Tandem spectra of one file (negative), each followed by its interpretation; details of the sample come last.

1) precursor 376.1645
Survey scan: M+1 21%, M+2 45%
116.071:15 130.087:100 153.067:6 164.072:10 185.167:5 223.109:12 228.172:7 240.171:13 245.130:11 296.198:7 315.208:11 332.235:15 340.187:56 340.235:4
C16H27ClN3O5-; most likely C16H27N3O5 as [M+Cl]-. No structure assigned. Another ion of the same compound would help confirm this. Estimated probability 0.91. RT 3.8 min. Collision energy 30.
Peaks: m/z 116.071 C5H10NO2- | m/z 130.087 C6H12NO2- | m/z 153.067 C7H9N2O2- | m/z 164.072 C9H10NO2- | m/z 223.109 C11H15N2O3- | m/z 228.172 C11H22N3O2- | m/z 240.171 C12H22N3O2- | m/z 245.130 C14H17N2O2- | m/z 296.198 C15H26N3O3- loss of CHClO2 | m/z 340.187 C16H26N3O5- loss of HCl

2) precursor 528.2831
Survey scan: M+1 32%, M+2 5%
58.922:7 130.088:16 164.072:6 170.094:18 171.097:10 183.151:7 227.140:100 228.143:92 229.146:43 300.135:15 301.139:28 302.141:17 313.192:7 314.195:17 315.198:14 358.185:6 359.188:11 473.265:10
C27H38N5O6-; most likely C27H39N5O6 as [M-H]-. No structure assigned. Estimated probability 0.99. RT 3.8 min. Collision energy 30.
Peaks: m/z 130.088 C6H12NO2- | m/z 164.072 C9H10NO2- | m/z 170.094 C7H12N3O2- | m/z 183.151 C10H19N2O- | m/z 227.140 C11H19N2O3- | m/z 300.135 C16H18N3O3- | m/z 301.139 C11H19N5O5-• | m/z 313.192 C19H25N2O2- | m/z 314.195 C14H26N4O4-• | m/z 473.265 C26H37N2O6- loss of CHN3

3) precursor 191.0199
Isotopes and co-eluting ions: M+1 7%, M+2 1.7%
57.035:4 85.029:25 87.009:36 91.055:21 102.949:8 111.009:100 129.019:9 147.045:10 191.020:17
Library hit: Citric acid; C6H8O7; [M-H]-; C(C(=O)O)C(O)(CC(=O)O)C(=O)O. RT 3.8 min. Collision energy 30.
Peaks: m/z 57.035 C3H5O- | m/z 85.029 C4H5O2- | m/z 87.009 C3H3O3- | m/z 111.009 C5H3O3- loss of CH4O4 | m/z 129.019 C5H5O4- loss of CH2O3 | m/z 191.020 C6H7O7- precursor

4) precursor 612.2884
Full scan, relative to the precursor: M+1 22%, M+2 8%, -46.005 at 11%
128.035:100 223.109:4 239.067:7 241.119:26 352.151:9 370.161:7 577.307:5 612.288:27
Ion formula C27H42N5O11-; adduct and structure open. Estimated probability 0.95. RT 3.8 min. Collision energy 30.
Peaks: m/z 128.035 C5H6NO3- | m/z 223.109 C11H15N2O3- | m/z 239.067 C10H11N2O5- | m/z 241.119 C11H17N2O4- | m/z 352.151 C16H22N3O6- | m/z 370.161 C16H24N3O7- | m/z 612.288 C27H42N5O11- precursor

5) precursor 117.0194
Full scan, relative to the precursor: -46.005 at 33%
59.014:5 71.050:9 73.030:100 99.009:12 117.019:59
Ion formula C4H5O4-; adduct and structure open. Estimated probability 1.00. RT 3.8 min. Collision energy 30.
Peaks: m/z 59.014 C2H3O2- loss of C2H2O2 | m/z 73.030 C3H5O2- loss of CO2 | m/z 99.009 C4H3O3- loss of H2O | m/z 117.019 C4H5O4- precursor

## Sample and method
Source: Lacticaseibacillus casei
MS platform: Thermo Orbitrap Exploris 120
Sample metadata: dose: 1.5 mM; treatment: hydrogen peroxide oxidative stress; material: bacterial cells; medium: MRS; method: negative ion mode, reversed phase; time: 2 hours; genotype: wild type
Title: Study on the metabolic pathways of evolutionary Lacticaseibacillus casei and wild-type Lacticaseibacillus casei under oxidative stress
